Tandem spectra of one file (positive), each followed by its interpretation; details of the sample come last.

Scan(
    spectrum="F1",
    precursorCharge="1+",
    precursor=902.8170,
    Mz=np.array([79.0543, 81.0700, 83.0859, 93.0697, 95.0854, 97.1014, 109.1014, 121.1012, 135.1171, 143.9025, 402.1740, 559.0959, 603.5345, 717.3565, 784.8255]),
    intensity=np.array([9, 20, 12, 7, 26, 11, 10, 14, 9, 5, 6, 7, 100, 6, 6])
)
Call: [M+NH4]+ of TG 54:3, C57H104O6 (rule-based lipid annotation). RT 14.0 min.
Peak assignments: 784.8255: C54H106NO+ (loss of C3H2O5) | 603.5345: C39H71O4+ | 135.1171: C10H15+ | 121.1012: C9H13+ | 109.1014: C8H13+ | 97.1014: C7H13+ | 95.0854: C7H11+ | 93.0697: C7H9+ | 83.0859: C6H11+ | 81.0700: C6H9+ | 79.0543: C6H7+

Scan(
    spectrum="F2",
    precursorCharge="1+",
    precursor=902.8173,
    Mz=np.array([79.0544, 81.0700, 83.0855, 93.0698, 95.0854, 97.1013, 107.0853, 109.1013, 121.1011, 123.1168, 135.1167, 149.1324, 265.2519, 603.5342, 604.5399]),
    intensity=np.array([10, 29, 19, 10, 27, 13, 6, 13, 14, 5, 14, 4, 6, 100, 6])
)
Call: triacylglycerol; TG 54:3; C57H104O6; [M+NH4]+. RT 14.3 min.
Peak assignments: 603.5342: C39H71O4+ | 265.2519: C18H33O+ | 149.1324: C11H17+ | 135.1167: C10H15+ | 123.1168: C9H15+ | 121.1011: C9H13+ | 109.1013: C8H13+ | 107.0853: C8H11+ | 97.1013: C7H13+ | 95.0854: C7H11+ | 93.0698: C7H9+ | 83.0855: C6H11+ | 81.0700: C6H9+ | 79.0544: C6H7+

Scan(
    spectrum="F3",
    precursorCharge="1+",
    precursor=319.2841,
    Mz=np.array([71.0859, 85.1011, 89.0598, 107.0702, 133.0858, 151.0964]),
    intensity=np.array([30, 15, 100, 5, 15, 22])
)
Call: Neutral formula C18H38O4 ([M+H]+); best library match Triethylene Glycol Monododecyl Ether, SMILES CCCCCCCCCCCCOCCOCCOCCO. Branching and double-bond position are not determined by this spectrum. RT 13.4 min.
Peak assignments: 151.0964: C6H15O4+ (loss of C12H24) | 107.0702: C4H11O3+ | 85.1011: C6H13+ | 71.0859: C5H11+

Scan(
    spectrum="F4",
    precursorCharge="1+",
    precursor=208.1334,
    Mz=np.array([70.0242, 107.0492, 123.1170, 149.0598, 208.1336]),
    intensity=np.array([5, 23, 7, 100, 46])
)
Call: The ion is C12H18NO2+. RT 15.3 min.
Peak assignments: 208.1336: C12H18NO2+ (precursor) | 149.0598: C9H9O2+ (loss of C3H9N) | 123.1170: C9H15+ (loss of C3H3NO2) | 107.0492: C7H7O+ (loss of C5H11NO)

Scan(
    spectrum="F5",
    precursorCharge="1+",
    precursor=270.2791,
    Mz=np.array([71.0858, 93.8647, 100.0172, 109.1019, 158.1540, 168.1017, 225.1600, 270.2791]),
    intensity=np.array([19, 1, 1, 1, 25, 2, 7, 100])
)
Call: The ion is C17H36NO+. RT 14.0 min.
Peak assignments: 270.2791: C17H36NO+ (precursor) | 158.1540: C9H20NO+ (loss of C8H16) | 109.1019: C8H13+ (loss of C9H23NO) | 71.0858: C5H11+ (loss of C12H25NO)

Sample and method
Listed for the study as a whole: Penicillium, Ampelomyces
Acquired on: Q Exactive
Run details: method: Q Exactive, Scherzo column; material: fungal mycelium culture extract; time: 1 week
Project: Fungal symbiont annotation validation
Tags: Fungal symbiont
MassIVE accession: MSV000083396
